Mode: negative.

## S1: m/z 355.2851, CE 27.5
strong (>30%): 293.285 [C20H37O- (loss of CH2O3)] 355.285 [precursor]
medium (5-30%): 61.988 294.287 337.275 [C21H37O3- (loss of H2O)]
weak (<5%): 59.014 [C2H3O2-] 338.277
Annotation: Ion formula C21H39O4-; adduct and structure open. Class: Fatty Acyls. Estimated probability 1.00.

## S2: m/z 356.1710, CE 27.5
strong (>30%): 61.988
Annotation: Ion formula C17H26NO7-; adduct and structure open. Estimated probability 0.98.

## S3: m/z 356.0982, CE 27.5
strong (>30%): 106.066 [C7H8N-] 150.056 [C8H8NO2-]
medium (5-30%): 108.082 [C7H10N-] 164.071 [C9H10NO2- (loss of C6H8O7)] 192.066 [C10H10NO3- (loss of C5H8O6)] 194.046 [C9H8NO4- (loss of C6H10O5)] 356.098 [precursor]
weak (<5%): 107.070 236.056 [C11H10NO5- (loss of C4H8O4)] 296.077 [C13H14NO7- (loss of C2H4O2)]
Annotation: Likely formula C15H19NO9 ([M-H]-, ion C15H18NO9-). Class: Pyridines and derivatives. Estimated probability 0.98.

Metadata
Study organism: Salix chienii
MS platform: Q Exactive
Study: Reference metabolome of Salix chienii, several tissues, redundant spectra removed
